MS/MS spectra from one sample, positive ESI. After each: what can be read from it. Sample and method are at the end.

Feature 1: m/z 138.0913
dominant: [138.0914 [precursor]]
minor: [69.0338 [C4H5O+ loss of C4H7N]	72.9374	96.0445 [C5H6NO+ loss of C3H6]	110.0602 [C6H8NO+ loss of C2H4]]
trace: [55.0184 [C3H3O+ loss of C5H9N]	55.0547 [C4H7+ loss of C4H5NO]	56.9426	56.9652	67.0546 [C5H7+ loss of C3H5NO]	70.0655	79.9490	82.0653 [C5H8N+ loss of C3H4O]	83.0495 [C5H7O+ loss of C3H5N]	90.9478	91.0541 [C7H7+ loss of CH5NO]	93.0701 [C7H9+ loss of CH3NO]	94.0653 [C6H8N+ loss of C2H4O]	95.0492 [C6H7O+ loss of C2H5N]	97.0289	97.0648 [C6H9O+ loss of C2H3N]	110.0967 [C7H12N+ loss of CO]	111.0441	111.0803 [C7H11O+ loss of HCN]	113.9640	114.9711	115.9701	120.0444	120.0813 [C8H10N+ loss of H2O]	121.0286	121.0651 [C8H9O+ loss of NH3]	121.0760	123.0686	128.0347	131.9742	132.9584]
Interpretation: Composition C8H12NO+; not identified further. Confidence 0.96. RT = 0.5 min

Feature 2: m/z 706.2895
dominant: [72.0811 [C4H10N+]	105.0656 [C3H9N2O2+]	216.0981 [C8H14N3O4+]	245.0766 [C9H13N2O6+]]
major: [60.0449 [C2H6NO+]	84.0445 [C4H6NO+]	101.0709 [C4H9N2O+]	181.0607 [C8H9N2O3+]	199.0716 [C8H11N2O4+]	217.0823 [C8H13N2O5+]	227.0661 [C9H11N2O5+]	241.0820 [C10H13N2O5+]	258.1088 [C10H16N3O5+]	259.0921 [C10H15N2O6+]	363.1503]
minor: [61.0633	86.9984	91.8691	130.0501 [C5H8NO3+]	187.1075 [C8H15N2O3+]	231.9213	276.1197	298.1406	299.0880	344.1443	346.1247 [C13H20N3O8+]]
Interpretation: Composition C27H44N7O15+; not identified further. Confidence 0.98. RT = 0.4 min

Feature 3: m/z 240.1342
dominant: [204.1135 [C11H14N3O+ loss of 2 H2O]	240.1347 [precursor]]
major: [222.1242 [C11H16N3O2+ loss of H2O]]
minor: [122.0713 [C6H8N3+]	194.0811 [C10H12NO3+ loss of CH6N2]]
trace: [67.0780	70.0656 [C4H8N+]	84.0449	84.0809	101.0599	122.0618	128.0332	129.1026	134.0602	136.0393	136.0755	137.0703	162.1031	174.9456	176.0708	176.1187 [C10H14N3+ loss of CH2O2 + H2O]	177.1021	178.0509	178.0870	179.1180	181.0482	186.1020 [C11H12N3+ loss of 3 H2O]	193.0983	201.8691	205.0979	205.1167	221.1296	222.0770]
Interpretation: Likely formula C11H17N3O3 ([M+H]+, ion C11H18N3O3+). Confidence 0.94. RT = 0.6 min

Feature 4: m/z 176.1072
dominant: [81.0337 [C5H5O+ loss of C6H9N]	119.0731 [C8H9N+•]	158.0966 [C11H12N+ loss of H2O]	176.1062 [precursor]]
major: [91.0542 [C7H7+ loss of C4H7NO]	105.0699 [C8H9+ loss of C3H5NO]	130.0654 [C9H8N+ loss of C2H6O]	131.0855 [C10H11+ loss of CH3NO]	143.0730 [C10H9N+•]]
minor: [84.0810 [C5H10N+ loss of C6H4O]	93.0699 [C7H9+ loss of C4H5NO]	117.0573	117.0699 [C9H9+ loss of C2H5NO]	118.0653 [C8H8N+ loss of C3H6O]	121.0647 [C8H9O+ loss of C3H5N]	125.0029	129.0698 [C10H9+ loss of CH5NO]	131.0493 [C9H7O+ loss of C2H7N]	135.0800 [C9H11O+ loss of C2H3N]	148.0750 [C9H10NO+ loss of C2H4]	149.0597	149.0967 [C10H13O+ loss of HCN]	159.0802 [C11H11O+ loss of NH3]]
trace: [70.0656	93.0761	103.0543	107.0497	124.0689	132.0806	135.0141	148.1113	166.9323]
Interpretation: Composition C11H14NO+; not identified further. May be an in-source fragment. Confidence 1.00. RT = 0.6 min

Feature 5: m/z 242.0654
dominant: [137.0233 [C7H5O3+]]
major: [106.0500 [C3H8NO3+]	205.0979]
minor: [60.0448 [C2H6NO+]	84.0809	88.0392 [C3H6NO2+]	89.0598 [C4H9O2+]	101.0599 [C5H9O2+]	187.0873	206.1000	223.1084]
trace: [55.0548	70.0652	83.0495	110.0715	123.0557	124.0395	138.0262	223.1452]
Interpretation: Likely formula C10H11NO6 ([M+H]+, ion C10H12NO6+). Confidence 0.95. RT = 0.9 min.
Ranked candidates for C10H11NO6 [M+H]+: 0.52 N-(2,3-Dihydroxybenzoyl)-serine, O=C(NC(CO)C(=O)O)c1cccc(O)c1O; 0.14 2-[(2,4-dihydroxybenzoyl)amino]-3-hydroxypropanoic acid, O=C(NC(CO)C(=O)O)c1ccc(O)cc1O; 0.07 2-[(2,6-dihydroxybenzoyl)amino]-3-hydroxypropanoic acid, O=C(NC(CO)C(=O)O)c1c(O)cccc1O; 0.27 not listed

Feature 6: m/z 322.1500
dominant: [258.1339 [C12H20NO5+ loss of CH2O2 + H2O]	286.1281 [C13H20NO6+ loss of 2 H2O]	304.1391 [C13H22NO7+ loss of H2O]]
major: [70.0656 [C4H8N+]	86.0966 [C5H12N+]	111.0442 [C6H7O2+]	120.0809 [C8H10N+]	240.1239 [C12H18NO4+ loss of CH6O4]	276.1442 [C12H22NO6+ loss of CH2O2]	322.1460 [precursor]]
minor: [60.0562	84.0810 [C5H10N+]	87.0319	98.0965 [C6H12N+]	112.0867	116.0706 [C5H10NO2+]	128.1068 [C7H14NO+]	129.1020	164.1075 [C10H14NO+]	172.0606 [C7H10NO4+]	175.1192	205.0961	210.1114]
trace: [56.0379	67.9987	69.0338	71.0130	73.9800	85.0287	98.0602	110.0712	200.9120	237.1998]
Interpretation: Likely formula C13H23NO8 ([M+H]+, ion C13H24NO8+). Likely class: Carboxylic acids and derivatives. Confidence 0.96. RT = 0.5 min

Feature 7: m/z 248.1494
dominant: [86.0966 [C5H12N+]	202.1439 [C10H20NO3+ loss of CH2O2]]
major: [120.0808 [C8H10N+]	128.1070 [C7H14NO+]	132.1020 [C6H14NO2+]	212.1283 [C11H18NO3+ loss of 2 H2O]	248.1519 [precursor]]
minor: [57.0339 [C3H5O+]	70.0655 [C4H8N+]	71.0494 [C4H7O+]	72.0809 [C4H10N+]	74.0604 [C3H8NO+]	84.0446 [C4H6NO+]	84.0810 [C5H10N+]	88.0396 [C3H6NO2+]	99.0441 [C5H7O2+]	110.0713	118.0862 [C5H12NO2+]	130.0861 [C6H12NO2+]	136.0760 [C8H10NO+]	144.1016 [C7H14NO2+]	158.1175 [C8H16NO2+ loss of C3H6O3]	174.1123 [C8H16NO3+ loss of C3H6O2]	230.1384 [C11H20NO4+ loss of H2O]]
trace: [72.0449	81.0339	87.0999	100.1117	101.0598	112.0763	116.0707	116.9779	130.0495	161.9580	188.0809	203.1475]
Interpretation: Likely formula C11H21NO5 ([M+H]+, ion C11H22NO5+). Confidence 0.99. RT = 0.5 min

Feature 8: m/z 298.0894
dominant: [298.0896 [precursor]]
major: [226.0688 [C8H13NNaO5+ loss of C3H4O2]]
minor: [83.0104 [C2H4NaO2+]	113.0208 [C3H6NaO3+]	136.0761	208.0582 [C8H11NNaO4+ loss of C3H6O3]]
trace: [70.0655 [C4H8N+]	70.9741	72.0811	81.0338	82.0477	84.0441 [C4H6NO+]	84.0811	86.0967	88.0392	101.0597	110.0712	116.0700	120.0809	126.0553 [C6H8NO2+]	132.0808	138.0550 [C7H8NO2+]	148.0366 [C6H7NNaO2+]	165.0531	182.0812	223.1435	227.0715	234.1146	237.1222	279.1341	280.1183	281.1128	281.1472]
Interpretation: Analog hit: N-Acetylmuramic Acid | CC(O)=NC1C(O)OC(CO)C(O)C1OC(C)C(=O)O | [M+Na]+ | delta -18.0106 | -H2O. That gives C11H17NNaO7+. The scaffold is a hypothesis. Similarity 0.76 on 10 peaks. RT = 0.5 min

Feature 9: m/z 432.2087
dominant: [141.0659 [C6H9N2O2+]	158.0925 [C6H12N3O2+]	186.0875 [C7H12N3O3+]]
major: [86.0965 [C5H12N+]	87.0554 [C3H7N2O+]	88.0393 [C3H6NO2+]	132.1019 [C6H14NO2+]	169.0606 [C7H9N2O3+]	247.1296 [C10H19N2O5+]	284.0869 [C11H14N3O6+]]
minor: [96.0443 [C5H6NO+]	98.0234 [C4H4NO2+]	113.0708 [C5H9N2O+]	115.0504 [C4H7N2O2+]	124.0395 [C6H6NO2+]	159.0770 [C6H11N2O3+]	187.0708 [C7H11N2O4+]	201.1235 [C9H17N2O3+]	242.0775 [C9H12N3O5+]	267.0596	301.1123	328.1509 [C14H22N3O6+]]
trace: [70.9824	99.0553	117.8381	367.3864]
Interpretation: Likely formula C17H29N5O8 ([M+H]+, ion C17H30N5O8+). Likely class: Polypeptides. Confidence 1.00. RT = 0.9 min.
Ranked candidates for C17H29N5O8 [M+H]+: 0.07 CC(C)CC(NC(=O)C(CC(=O)O)NC(=O)C(C)NC(=O)C(N)CC(N)=O)C(=O)O (in silico); 0.03 CCC(C)C(NC(=O)C(CC(=O)O)NC(=O)C(C)NC(=O)C(N)CC(N)=O)C(=O)O (in silico); 0.90 not listed

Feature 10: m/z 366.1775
dominant: [110.0714 [C5H8N3+]	221.1035 [C10H13N4O2+]	249.0983 [C11H13N4O3+]]
major: [176.0824 [C9H10N3O+]	218.0817 [C12H12NO3+]	366.1766 [precursor]]
minor: [70.0655 [C4H8N+]	84.0445 [C4H6NO+]	84.0807 [C5H10N+]	106.0501 [C3H8NO3+]	127.0867 [C6H11N2O+]	155.0815 [C7H11N2O2+]	166.0619 [C7H8N3O2+]	204.0769 [C10H10N3O2+]	213.1232 [C10H17N2O3+]	267.1090 [C11H15N4O4+ loss of C5H9NO]]
trace: [54.0730	58.9170	72.0809	73.9333	86.0967	96.9320	116.0710	250.1004]
Interpretation: Composition C16H24N5O5+; not identified further. Confidence 0.98. RT = 0.6 min.
Ranked candidates: 0.14 CC(C)C(NC(=O)C(Cc1cnc[nH]1)NC(=O)C(N)CCC(=O)O)C(=O)O as [M+H-H2O]+; 0.12 CC(C)C(NC(=O)C(Cc1cnc[nH]1)NC(=O)C1CCC(=O)N1)C(=O)O as [M+H]+ (in silico); 0.74 not listed

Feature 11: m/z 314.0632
dominant: [314.0626 [precursor]]
major: [70.0656 [C4H8N+]	116.0707 [C5H10NO2+]]
minor: [72.0812 [C4H10N+]	84.0446 [C4H6NO+]	84.0810 [C5H10N+]	86.0966 [C5H12N+]	138.0551 [C7H8NO2+]	154.0864 [C8H12NO2+]	260.0424	295.1289	297.1438]
trace: [68.9084	110.0709	120.0818 [C8H10N+]	136.0757 [C8H10NO+]	166.0531	218.2062	264.0814	297.1803]
Interpretation: Composition C11H17KNO7+; not identified further. This ion alone may not settle the call. Confidence 0.91. RT = 0.5 min

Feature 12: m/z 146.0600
dominant: [118.0652 [C8H8N+ loss of CO]]
major: [122.0193	146.0600 [precursor]]
minor: [91.0543 [C7H7+ loss of C2HNO]	119.0686	119.0856	124.0149	128.9508]
trace: [55.9349	70.9582	72.9378	84.0811	86.0968	87.0445	88.9685	90.9478	97.0076	118.9675	119.0494	123.0229	130.0284]
Interpretation: Composition C9H8NO+; not identified further. Confidence 1.00. RT = 0.9 min

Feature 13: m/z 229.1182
dominant: [72.0811 [C4H10N+]	84.0445 [C4H6NO+]	100.0757 [C5H10NO+]	118.0863 [C5H12NO2+]	183.1128 [C9H15N2O2+ loss of CH2O2]	229.1190 [precursor]]
major: [70.0655 [C4H8N+]	84.0808 [C5H10N+]	86.0966 [C5H12N+]	142.0864 [C7H12NO2+ loss of C3H5NO2]	193.0973 [C10H13N2O2+ loss of 2 H2O]	211.1081 [C10H15N2O3+ loss of H2O]]
minor: [69.0338 [C4H5O+]	81.0335 [C5H5O+]	84.9599	97.0284 [C5H5O2+]	114.0548 [C5H8NO2+]	114.0914 [C6H12NO+]	115.0625	116.0706 [C5H10NO2+]	130.0863 [C6H12NO2+ loss of C4H5NO2]	138.0787	138.0911 [C8H12NO+ loss of C2H5NO3]	139.0865 [C7H11N2O+ loss of C3H6O3]	149.0709 [C8H9N2O+ loss of C2H8O3]	151.0863 [C8H11N2O+ loss of C2H6O3]	153.1023 [C8H13N2O+ loss of C2H4O3]	155.1180 [C8H15N2O+ loss of C2H2O3]	165.1025 [C9H13N2O+ loss of CH2O2 + H2O]	167.0818 [C8H11N2O2+ loss of C2H6O2]	169.0974 [C8H13N2O2+ loss of C2H4O2]	184.0605 [C8H10NO4+ loss of C2H7N]	184.1331	193.1335	201.0182	211.1432]
Interpretation: Composition C10H17N2O4+; not identified further. Likely class: Carboxylic acids and derivatives. Confidence 1.00. RT = 0.4 min

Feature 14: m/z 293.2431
dominant: [160.1334 [C8H18NO2+ from *CCN(CC(C)O)CC(C)O]]
minor: [120.0807 [C8H10N+]	132.0810 [C9H10N+]	248.1286	276.1238	293.2432 [precursor]]
trace: [56.9744	84.0810	100.8495	102.0904	142.1224	145.0737	151.0861	161.1372]
Interpretation: Best structure, with high confidence: Edetol, CC(O)CN(CCN(CC(C)O)CC(C)O)CC(C)O (C14H32N2O4, [M+H]+). Confidence 0.91. RT = 0.8 min.
Ranked candidates for C14H32N2O4 [M+H]+: 0.91 Edetol, CC(O)CN(CCN(CC(C)O)CC(C)O)CC(C)O; 0.09 not listed

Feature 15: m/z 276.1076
dominant: [138.0550 [C7H8NO2+]]
major: [126.0550 [C6H8NO2+]	144.0656 [C6H10NO3+]	168.0657 [C8H10NO3+]]
minor: [84.0446 [C4H6NO+]	96.0445 [C5H6NO+]	98.0602 [C5H8NO+]	110.0713	139.0584	186.0764 [C8H12NO4+ loss of C3H6O3]]
trace: [60.0448	70.0655	81.0339	84.0809	97.0284	109.0285	127.0391	129.1022	156.0770	276.1089 [precursor]]
Interpretation: Composition C11H18NO7+; not identified further. Confidence 1.00. RT = 0.5 min

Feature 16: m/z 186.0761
dominant: [138.0551 [C7H8NO2+ loss of CH4O2]]
major: [126.0550 [C6H8NO2+ loss of C2H4O2]	144.0656 [C6H10NO3+ loss of C2H2O]]
minor: [70.0655 [C4H8N+]	81.0337 [C5H5O+]	84.0445 [C4H6NO+]	84.0808 [C5H10N+]	86.0967 [C5H12N+ loss of C3O4]	96.0444 [C5H6NO+ loss of C3H6O3]	97.0286 [C5H5O2+ loss of C3H7NO2]	98.0602 [C5H8NO+ loss of C3H4O3]	109.0288 [C6H5O2+ loss of C2H7NO2]	167.1179	168.0656 [C8H10NO3+ loss of H2O]	186.0760 [precursor]]
trace: [56.0500	60.0449	69.0339	80.0496	84.9599	99.0441	108.0446	109.0761	110.0604	114.0550	123.0918	126.0919	127.0391	129.1022	139.0585	140.0708	168.1019]
Interpretation: Composition C8H12NO4+; not identified further. Confidence 1.00. RT = 0.5 min.
Ranked candidates: 0.30 N-acetylglucosamine, CC(=O)NC1C(O)OC(CO)C(O)C1O as [M+H-2H2O]+; 0.13 N-Acetyl-D-Mannosamine, CC(=O)NC(C=O)C(O)C(O)C(O)CO as [M+H-2H2O]+; 0.09 CC(=O)NC1C2OCC(O2)C(O)C1O as [M+H-H2O]+; 0.08 2-Acetamidoglucal, CC(=O)NC1=COC(CO)C(O)C1O as [M+H-H2O]+; 0.06 CC(=O)NC1=CC(O)C(CO)OC1O as [M+H-H2O]+; 0.34 not listed

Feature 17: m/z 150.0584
dominant: [56.0500 [C3H6N+ loss of C2H6O2S]	104.0529 [C4H10NS+ loss of CH2O2]	133.0318 [C5H9O2S+ loss of NH3]]
major: [61.0111 [C2H5S+ loss of C3H7NO2]	102.0550 [C4H8NO2+ loss of CH4S]	132.1019	150.0555]
minor: [70.0654	74.0239 [C2H4NO2+ loss of C3H8S]	74.0604 [C3H8NO+ loss of C2H4OS]	84.0446 [C4H6NO+ loss of CH6OS]	85.0284 [C4H5O2+ loss of CH7NS]	87.0265 [C4H7S+ loss of CH5NO2]	88.0757	94.0651	114.0914	122.0601]
trace: [57.0534	67.0545	80.0497	90.9033	95.0491	105.0560	105.0698	106.0651	108.0445	109.0759	110.0964	121.0646	121.0761	123.0437	123.0915	126.0548	132.0809	133.0754	134.0350]
Interpretation: Formula C5H11NO2S, ion [M+H]+. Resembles Methionine (CSCCC(N)C(=O)O) but not peak for peak; possibly an isomer. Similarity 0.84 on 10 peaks. RT = 0.3 min

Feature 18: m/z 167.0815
dominant: [167.0815 [precursor]]
minor: [96.0444 [C5H6NO+ loss of C3H5NO]	121.0761 [C7H9N2+ loss of CH2O2]	149.0709 [C8H9N2O+ loss of H2O]]
trace: [58.0655 [C3H8N+]	72.0446 [C3H6NO+ loss of C5H5NO]	72.0558	72.0811	73.0286 [C3H5O2+ loss of C5H6N2]	84.9597	93.0699	95.0604 [C5H7N2+ loss of C3H4O2]	97.0759 [C5H9N2+ loss of C3H2O2]	106.0652 [C7H8N+ loss of CH3NO2]	109.0760 [C6H9N2+ loss of C2H2O2]	110.0717	111.0552 [C5H7N2O+ loss of C3H4O]	118.0862	120.0803	121.0280 [C7H5O2+ loss of CH6N2]	122.0600 [C7H8NO+ loss of CH3NO]	123.0551 [C6H7N2O+ loss of C2H4O]	124.0625	125.0708 [C6H9N2O+ loss of C2H2O]	126.0551	126.0776	139.0739	139.0865 [C7H11N2O+ loss of CO]	144.9977	149.1074	150.0552 [C8H8NO2+ loss of NH3]	150.0913	156.9751]
Interpretation: Composition C8H11N2O2+; not identified further. Confidence 0.99. RT = 0.3 min

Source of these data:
Organism or sample type: Homo sapiens
Mass spectrometer: Q Exactive
Preparation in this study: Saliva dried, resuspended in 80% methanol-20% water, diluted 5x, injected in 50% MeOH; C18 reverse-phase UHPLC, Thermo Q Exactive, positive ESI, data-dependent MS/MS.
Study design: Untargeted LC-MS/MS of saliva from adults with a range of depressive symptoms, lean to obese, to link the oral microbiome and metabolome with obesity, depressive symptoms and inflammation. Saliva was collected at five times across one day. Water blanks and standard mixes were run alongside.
Time: 12:00 h
Material: saliva
Extract: 80% methanol
Study: SEED - Saliva Dataset
Tags: saliva, human, SEED
